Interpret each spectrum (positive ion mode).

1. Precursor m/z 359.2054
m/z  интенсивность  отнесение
207.099  100  C7H15N2O5+ (C7H12N4 lost)
177.088  42  C7H9N6+ (C7H18O5 lost)
283.151  13  C11H19N6O3+ (C3H8O2 lost)
208.096  8  C11H14NO3+ (C3H13N5O2 lost)
284.157  5
178.091  4
253.128  3
Assignment: Ion formula C14H27N6O5+; adduct and structure open. Estimated probability 0.97. Observed at 2.8 min.
Chance of each structure for C14H28N6O6 [M+H-H2O]+: COCN(CO)c1nc(N(COC)COC)nc(N(COC)COC)n1, p=30%; not listed, p=70%

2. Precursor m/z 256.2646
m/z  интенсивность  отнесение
256.263  100  C16H34NO+ precursor
102.091  30  C5H12NO+ (C11H22 lost)
172.165  8
111.117  6  C8H15+ (C8H19NO lost)
128.105  6
123.112  5
100.073  3
116.107  3  C6H14NO+ (C10H20 lost)
102.130  1
172.207  1
Assignment: Ion C16H34NO+, likely [M+H]+ of C16H33NO; structure open. Estimated probability 0.96. Observed at 5.1 min.
Chance of each structure for C16H33NO [M+H]+: N-undecylpentanamide, CCCCCCCCCCCNC(=O)CCCC, p=42%; N-(9-methyldecyl)pentanamide, CCCCC(=O)NCCCCCCCCC(C)C, p=4%; N,N-dimethyltetradecanamide, CCCCCCCCCCCCCC(=O)N(C)C, p=3%; not listed, p=51%

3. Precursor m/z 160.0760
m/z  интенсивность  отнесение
130.065  100  C9H8N+ (CH2O lost)
115.054  46  C9H7+ (CH3NO lost)
143.072  26  C10H9N+•
117.056  18  C8H7N+•
103.052  17
128.049  15  C9H6N+ (CH4O lost)
105.071  15  C8H9+ (C2HNO lost)
142.063  14
104.049  7  C7H6N+ (C3H4O lost)
102.046  7
132.076  3
106.064  3
130.107  3
129.058  3
140.047  3
143.140  2
Assignment: Ion C10H10NO+, likely [M+H]+ of C10H9NO; structure open. Estimated probability 0.99. Observed at 0.4 min.

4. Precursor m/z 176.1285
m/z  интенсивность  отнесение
158.118  100  C8H16NO2+ (H2O lost)
176.128  47  C8H18NO3+ precursor
114.093  17
158.076  5
140.108  5  C8H14NO+ (2 H2O lost)
113.059  4  C6H9O2+ (C2H9NO lost)
132.102  3
140.091  3
Assignment: Ion C8H18NO3+, likely [M+H]+ of C8H17NO3; structure open. Estimated probability 0.95. Observed at 0.3 min.

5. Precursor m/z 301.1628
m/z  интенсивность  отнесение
163.073  100
225.109  71  C8H13N6O2+ (C3H8O2 lost)
195.099  55  C7H11N6O+ (C4H10O3 lost)
239.122  42
209.113  14  C8H13N6O+ (C3H8O3 lost)
301.163  11  C11H21N6O4+ precursor
164.078  10
269.132  9
271.144  7
207.097  6  C8H11N6O+ (C3H10O3 lost)
164.095  6
223.992  5
271.160  4
177.070  4
163.850  3
177.088  3
Assignment: Ion C11H21N6O4+, likely [M+H]+ of C11H20N6O4; structure open. Estimated probability 0.91. Observed at 2.1 min.
Chance of each structure: COCNc1nc(N(CO)COC)nc(N(CO)COC)n1 as [M+H-H2O]+, p=18%; COCNc1nc(NC(C)=O)nc(N(COC)COC)n1 as [M+H]+, p=7%; COCN(CO)c1nc(NCO)nc(N(COC)COC)n1 as [M+H-H2O]+, p=6%; COCNc1nc(N(C)COC)nc(N(C=O)COC)n1 as [M+H]+, p=4%; not listed, p=65%

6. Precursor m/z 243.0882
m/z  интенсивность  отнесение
243.089  100  C12H11N4O2+ precursor
198.065  98  C11H8N3O+ (CH3NO lost)
172.087  78  C10H10N3+ (C2HNO2 lost)
200.083  31
216.075  7  C11H10N3O2+ (HCN lost)
198.001  5
226.081  5
197.804  5
172.125  5
216.091  5
173.092  4
145.074  3
170.070  3  C10H8N3+ (C2H3NO2 lost)
118.065  3  C8H8N+ (C4H3N3O2 lost)
199.071  3
170.028  2
199.093  2
Assignment: C12H10N4O2, seen as [M+H]+. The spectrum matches lumichrome, Cc1cc2nc3nc(O)nc(O)c3nc2cc1C (MSI level 2). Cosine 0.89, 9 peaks. Observed at 2.2 min.

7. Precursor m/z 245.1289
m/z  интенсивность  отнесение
245.129  100  C14H17N2O2+ precursor
113.070  17  C5H9N2O+ (C9H8O lost)
217.132  15  C13H17N2O+ (CO lost)
120.079  12
154.073  8  C7H10N2O2+•
121.084  7
120.063  2
217.176  2
Assignment: Ion C14H17N2O2+, likely [M+H]+ of C14H16N2O2; structure open. Estimated probability 0.96. Observed at 2.0 min.
Chance of each structure for C14H16N2O2 [M+H]+: cyclo(L-Phe-D-Pro), O=C1NC(Cc2ccccc2)C(=O)N2CCCC12, p=38%; not listed, p=62%

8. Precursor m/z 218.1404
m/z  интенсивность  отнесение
150.078  100  C6H8N5+ (C5H8 lost)
162.078  55  C7H8N5+ (C4H8 lost)
218.140  39  C11H16N5+ precursor
151.080  15
Assignment: Ion C11H16N5+, likely [M+H]+ of C11H15N5; structure open. Estimated probability 0.98. Observed at 2.0 min.
Chance of each structure for C11H15N5 [M+H]+: 9-methyl-N-(3-methylbut-2-enyl)purin-6-amine, CC(C)=CCNc1ncnc2c1ncn2C, p=38%; CC(C)=CCNc1ncnc2c1cnn2C, p=17%; N-methyl-N-(3-methylbut-2-enyl)-7H-purin-6-amine, CC(C)=CCN(C)c1ncnc2nc[nH]c12, p=4%; 7-methyl-N-(3-methylbut-2-enyl)purin-6-amine, CC(C)=CCNc1ncnc2ncn(C)c12, p=3%; not listed, p=38%

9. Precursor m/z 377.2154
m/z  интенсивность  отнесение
177.089  100  C7H9N6+
207.099  95  C8H11N6O+ (C6H18O5 lost)
163.072  45
208.101  18
239.125  9  C8H19N2O6+ (C6H10N4 lost)
269.136  7
283.149  5  C11H19N6O3+ (C3H10O3 lost)
180.089  4
253.143  4
163.039  3
207.161  2
207.039  2
Assignment: C14H28N6O6, [M+H]+, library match (level 2). SMILES COCN(CO)c1nc(N(COC)COC)nc(N(COC)COC)n1. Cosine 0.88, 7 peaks. Observed at 2.4 min.

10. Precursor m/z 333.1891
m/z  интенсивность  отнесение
225.110  100  C10H15N3O3+•
163.074  62
301.162  35  C11H21N6O4+ (CH4O lost)
195.098  28  C6H15N2O5+ (C6H10N4 lost)
239.126  23
226.112  17
177.089  12  C7H9N6+ (C5H16O5 lost)
209.115  7
165.088  5
207.097  5  C7H15N2O5+ (C5H10N4 lost)
241.144  5
196.099  4
302.158  4
208.098  4
239.042  3
163.122  3
271.149  3
162.096  2
Assignment: Ion C12H25N6O5+, likely [M+H]+ of C12H24N6O5; structure open. Estimated probability 0.95. Observed at 2.1 min.
Chance of each structure for C12H24N6O5 [M+H]+: COCN(COC)c1nc(NCO)nc(N(COC)COC)n1, p=47%; COCNc1nc(N(CO)COC)nc(N(COC)COC)n1, p=30%; not listed, p=23%

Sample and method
Species: Salinispora vitiensis
Acquired on: 6520 Quadrupole Time-of-Flight LC/MS
Setting: isolation site: Fiji
Time: day 12
Extract: ethyl acetate
Medium: A1 medium
Strain: CNT_148
Data set: Salinispora chemotyping project
Accession: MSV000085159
